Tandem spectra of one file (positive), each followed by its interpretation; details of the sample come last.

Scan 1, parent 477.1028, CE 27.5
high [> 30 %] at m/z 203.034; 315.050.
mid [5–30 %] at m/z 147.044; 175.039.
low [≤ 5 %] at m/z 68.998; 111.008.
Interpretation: The ion is C22H21O12+. Estimated probability 0.99.

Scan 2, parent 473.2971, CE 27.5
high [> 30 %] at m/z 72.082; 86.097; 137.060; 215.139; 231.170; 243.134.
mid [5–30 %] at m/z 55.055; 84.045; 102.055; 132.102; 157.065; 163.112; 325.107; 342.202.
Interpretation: Likely formula C22H40N4O7 ([M+H]+, ion C22H41N4O7+). Estimated probability 0.92.

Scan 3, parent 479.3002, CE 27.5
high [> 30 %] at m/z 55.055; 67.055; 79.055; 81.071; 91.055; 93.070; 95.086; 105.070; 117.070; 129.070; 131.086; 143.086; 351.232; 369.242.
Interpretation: The ion is C27H43O7+. Estimated probability 0.98.

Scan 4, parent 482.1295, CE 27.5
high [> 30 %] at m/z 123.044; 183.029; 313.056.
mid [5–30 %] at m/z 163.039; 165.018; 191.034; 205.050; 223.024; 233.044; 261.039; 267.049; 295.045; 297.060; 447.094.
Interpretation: The ion is C21H24NO12+. Class: Flavonoids. Estimated probability 1.00.

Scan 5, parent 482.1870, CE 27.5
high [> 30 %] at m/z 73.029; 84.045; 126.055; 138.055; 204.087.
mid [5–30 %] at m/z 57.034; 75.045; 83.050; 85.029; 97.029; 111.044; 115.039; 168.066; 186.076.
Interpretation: The ion is C19H32NO13+. Class: Organooxygen compounds. Estimated probability 1.00.

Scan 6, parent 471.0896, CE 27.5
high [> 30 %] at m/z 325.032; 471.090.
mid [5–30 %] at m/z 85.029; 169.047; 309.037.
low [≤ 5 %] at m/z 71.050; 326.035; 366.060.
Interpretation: [M+Na]+, C21H20O11, CC1OC(Oc2c(-c3ccc(O)c(O)c3)oc3cc(O)cc(O)c3c2=O)C(O)C(O)C1O, quercitrin [level 2] Isomers are not excluded. Class: Phenylpropanoids and polyketides / Flavonoids. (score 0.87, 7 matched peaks).

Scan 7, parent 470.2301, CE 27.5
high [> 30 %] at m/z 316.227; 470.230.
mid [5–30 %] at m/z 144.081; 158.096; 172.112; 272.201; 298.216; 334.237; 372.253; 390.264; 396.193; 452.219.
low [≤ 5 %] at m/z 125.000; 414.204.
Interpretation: Best formula C23H36NO7P as [M+H]+; not identified further.

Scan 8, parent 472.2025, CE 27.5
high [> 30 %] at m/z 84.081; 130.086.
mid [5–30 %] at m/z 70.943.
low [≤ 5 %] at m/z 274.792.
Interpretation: The ion is C18H34NO13+. Estimated probability 0.94.

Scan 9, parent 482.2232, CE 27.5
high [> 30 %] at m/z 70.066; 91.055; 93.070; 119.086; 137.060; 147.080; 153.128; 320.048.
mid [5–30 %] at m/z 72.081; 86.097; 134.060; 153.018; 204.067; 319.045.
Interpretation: Main product ions: 153.128 C10H17O+, 147.080 C10H11O+, 137.060 C8H9O2+, 119.086 C9H11+, 93.070 C7H9+, 91.055 C7H7+. The ion is C20H36NO12+. Estimated probability 0.99.

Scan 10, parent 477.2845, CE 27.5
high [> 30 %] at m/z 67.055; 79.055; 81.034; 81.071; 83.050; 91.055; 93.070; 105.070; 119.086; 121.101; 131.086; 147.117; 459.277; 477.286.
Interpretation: The ion is C27H41O7+. Estimated probability 0.97.

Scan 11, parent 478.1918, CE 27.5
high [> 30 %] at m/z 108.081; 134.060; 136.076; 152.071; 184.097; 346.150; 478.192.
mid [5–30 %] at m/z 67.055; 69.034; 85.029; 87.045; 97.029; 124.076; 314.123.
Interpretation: The ion is C20H32NO12+. Class: Pyridines and derivatives. Estimated probability 0.94.

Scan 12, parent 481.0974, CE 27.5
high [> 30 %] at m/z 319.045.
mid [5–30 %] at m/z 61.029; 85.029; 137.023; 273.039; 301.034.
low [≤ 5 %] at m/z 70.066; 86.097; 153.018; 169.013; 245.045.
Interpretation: Assigned ions: 319.045 C15H11O8+, 301.034 C15H9O7+, 273.039 C14H9O6+, 137.023 C7H5O3+, 85.029 C4H5O2+, 61.029 C2H5O2+. Myricetin-3-O-galactoside, O=c1c(OC2OC(CO)C(O)C(O)C2O)c(-c2cc(O)c(O)c(O)c2)oc2cc(O)cc(O)c12 or a close isomer (C21H20O13, [M+H]+). Class: Flavonoids. Estimated probability 0.96.
Possible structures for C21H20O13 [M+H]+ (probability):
0.42 Myricetin-3-O-galactoside, O=c1c(OC2OC(CO)C(O)C(O)C2O)c(-c2cc(O)c(O)c(O)c2)oc2cc(O)cc(O)c12
0.58 not listed

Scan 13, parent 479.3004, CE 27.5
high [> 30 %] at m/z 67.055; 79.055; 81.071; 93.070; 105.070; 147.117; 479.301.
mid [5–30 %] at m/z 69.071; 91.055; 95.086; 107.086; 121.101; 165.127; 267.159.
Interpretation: Fragment formulas: 147.117 C11H15+, 81.071 C6H9+, 67.055 C5H7+. The ion is C27H43O7+. Estimated probability 0.93.

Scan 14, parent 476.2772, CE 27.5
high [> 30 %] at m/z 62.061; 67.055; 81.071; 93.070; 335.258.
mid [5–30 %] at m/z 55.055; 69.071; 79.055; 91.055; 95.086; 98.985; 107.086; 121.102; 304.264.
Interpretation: Assigned ions: 335.258 C21H35O3+, 67.055 C5H7+. Fragments are those of a lysophosphatidylethanolamine. Mass fits LPE 18:3, C23H42NO7P, as [M+H]+.

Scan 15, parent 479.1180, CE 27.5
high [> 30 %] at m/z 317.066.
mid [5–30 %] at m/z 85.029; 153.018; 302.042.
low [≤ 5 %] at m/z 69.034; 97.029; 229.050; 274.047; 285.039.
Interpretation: Peaks explained: 317.066 C16H13O7+, 285.039 C15H9O6+, 153.018 C7H5O4+, 85.029 C4H5O2+. Level 2: Isorhamnetin-3-O-glucoside | C22H22O12 | [M+H]+ | COc1cc(-c2oc3cc(O)cc(O)c3c(=O)c2OC2OC(CO)C(O)C(O)C2O)ccc1O A positional isomer or stereoisomer could give the same spectrum. (Phenylpropanoids and polyketides / Flavonoids).

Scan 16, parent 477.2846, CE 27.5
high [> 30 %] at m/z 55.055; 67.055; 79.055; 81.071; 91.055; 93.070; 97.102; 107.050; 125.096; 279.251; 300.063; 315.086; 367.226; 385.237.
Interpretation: Peaks explained: 385.237 C24H33O4+, 97.102 C7H13+, 81.071 C6H9+, 79.055 C6H7+, 67.055 C5H7+, 55.055 C4H7+. The ion is C27H41O7+. Estimated probability 0.95.

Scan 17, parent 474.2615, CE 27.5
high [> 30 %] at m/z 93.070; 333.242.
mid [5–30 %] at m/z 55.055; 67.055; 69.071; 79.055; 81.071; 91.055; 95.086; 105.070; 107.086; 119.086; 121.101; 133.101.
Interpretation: Assigned ions: 333.242 C21H33O3+, 93.070 C7H9+, 79.055 C6H7+. lysophosphatidylethanolamine; LPE 18:4; C23H40NO7P; [M+H]+.

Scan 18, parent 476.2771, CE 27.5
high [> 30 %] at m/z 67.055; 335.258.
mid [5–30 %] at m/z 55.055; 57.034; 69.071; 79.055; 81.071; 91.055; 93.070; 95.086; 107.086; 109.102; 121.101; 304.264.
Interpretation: Peaks explained: 335.258 C21H35O3+, 95.086 C7H11+, 93.070 C7H9+, 81.071 C6H9+, 79.055 C6H7+, 67.055 C5H7+. Lipid: LPE 18:3 (C23H42NO7P, [M+H]+).

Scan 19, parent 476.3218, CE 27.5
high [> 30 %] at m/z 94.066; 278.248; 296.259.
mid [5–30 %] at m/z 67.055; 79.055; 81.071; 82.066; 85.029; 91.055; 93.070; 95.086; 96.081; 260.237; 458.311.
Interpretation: Likely formula C24H45NO8 ([M+H]+, ion C24H46NO8+). Estimated probability 0.97.

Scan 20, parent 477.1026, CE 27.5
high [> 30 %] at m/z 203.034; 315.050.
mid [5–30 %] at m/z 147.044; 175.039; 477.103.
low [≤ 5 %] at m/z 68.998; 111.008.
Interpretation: The ion is C22H21O12+. Estimated probability 0.99.

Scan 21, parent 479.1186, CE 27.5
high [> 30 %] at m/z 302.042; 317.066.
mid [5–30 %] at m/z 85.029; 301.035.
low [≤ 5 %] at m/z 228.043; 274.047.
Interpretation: Fragments: 317.066 C16H13O7+, 301.035 C15H9O7+. The ion is C22H23O12+. Class: Flavonoids. Estimated probability 1.00.

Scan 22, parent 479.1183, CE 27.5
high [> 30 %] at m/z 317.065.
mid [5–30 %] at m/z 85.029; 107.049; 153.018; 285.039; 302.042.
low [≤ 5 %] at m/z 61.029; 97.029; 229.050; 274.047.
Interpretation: Level 2: Isorhamnetin-3-O-glucoside | C22H22O12 | [M+H]+ | Oc1cc(O)cc2oc(-c3ccc(O)c(OC)c3)c(OC3OC(CO)C(O)C(O)C3O)c(=O)c12 A positional isomer or stereoisomer could give the same spectrum. Class: Phenylpropanoids and polyketides / Flavonoids.

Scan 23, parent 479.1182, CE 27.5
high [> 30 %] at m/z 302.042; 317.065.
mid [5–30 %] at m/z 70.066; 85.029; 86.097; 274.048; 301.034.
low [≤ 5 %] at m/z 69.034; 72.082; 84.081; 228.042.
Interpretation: The ion is C22H23O12+. Class: Flavonoids. Estimated probability 1.00.

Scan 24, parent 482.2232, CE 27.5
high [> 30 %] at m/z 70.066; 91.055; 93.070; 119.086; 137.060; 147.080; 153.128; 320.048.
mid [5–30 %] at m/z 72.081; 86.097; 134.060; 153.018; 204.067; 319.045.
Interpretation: The ion is C20H36NO12+. Estimated probability 0.99.

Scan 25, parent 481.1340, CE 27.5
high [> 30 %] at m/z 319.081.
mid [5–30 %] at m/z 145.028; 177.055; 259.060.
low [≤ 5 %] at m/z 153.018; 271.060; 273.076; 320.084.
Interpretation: Fragments: 319.081 C16H15O7+, 273.076 C15H13O5+, 177.055 C10H9O3+, 153.018 C7H5O4+. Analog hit: Isoquercitroside | O=c1c(OC2OC(C(O)CO)C(O)C2O)c(-c2ccc(O)c(O)c2)oc2cc(O)cc(O)c12 | [M+H]+ | delta +16.0313 | +CH4. Ion C22H25O12+, neutral C22H24O12. The formula is firmer than the structure. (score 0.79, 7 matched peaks).

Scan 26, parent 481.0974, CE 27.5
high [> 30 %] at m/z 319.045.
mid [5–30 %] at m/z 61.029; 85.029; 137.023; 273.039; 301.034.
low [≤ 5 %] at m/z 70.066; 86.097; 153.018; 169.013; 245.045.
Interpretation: Myricetin-3-O-galactoside, O=c1c(OC2OC(CO)C(O)C(O)C2O)c(-c2cc(O)c(O)c(O)c2)oc2cc(O)cc(O)c12 or a close isomer (C21H20O13, [M+H]+). Class: Flavonoids. Estimated probability 0.96.
Possible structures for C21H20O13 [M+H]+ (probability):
0.42 Myricetin-3-O-galactoside, O=c1c(OC2OC(CO)C(O)C(O)C2O)c(-c2cc(O)c(O)c(O)c2)oc2cc(O)cc(O)c12
0.58 not listed

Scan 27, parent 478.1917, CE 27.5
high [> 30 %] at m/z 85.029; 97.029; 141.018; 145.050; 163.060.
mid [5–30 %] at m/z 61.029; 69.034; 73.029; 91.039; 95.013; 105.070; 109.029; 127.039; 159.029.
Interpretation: Likely formula C20H28O12 ([M+NH4]+, ion C20H32NO12+). Class: Organooxygen compounds. Estimated probability 0.99.

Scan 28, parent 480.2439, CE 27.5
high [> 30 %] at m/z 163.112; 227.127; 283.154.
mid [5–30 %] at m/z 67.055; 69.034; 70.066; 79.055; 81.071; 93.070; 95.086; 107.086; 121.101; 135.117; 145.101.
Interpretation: Likely formula C21H34O11 ([M+NH4]+, ion C21H38NO11+). Estimated probability 0.96.

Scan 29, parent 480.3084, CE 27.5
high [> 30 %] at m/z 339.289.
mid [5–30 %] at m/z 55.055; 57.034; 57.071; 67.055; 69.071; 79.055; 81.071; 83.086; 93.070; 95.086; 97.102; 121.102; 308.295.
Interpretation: Lipid: LPE 18:1 (C23H46NO7P, [M+H]+). Double-bond position and branching are not determined.

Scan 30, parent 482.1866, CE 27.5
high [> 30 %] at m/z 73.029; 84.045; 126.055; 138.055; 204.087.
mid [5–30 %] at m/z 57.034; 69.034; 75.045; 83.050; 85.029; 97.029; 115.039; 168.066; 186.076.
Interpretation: Main product ions: 204.087 C8H14NO5+, 126.055 C6H8NO2+. The ion is C19H32NO13+. Class: Organooxygen compounds. Estimated probability 1.00.

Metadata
Source given for the study: Albizia julibrissin
Acquired on: Q Exactive
Study: Reference metabolome of Albizia julibrissin, several tissues, redundant spectra removed
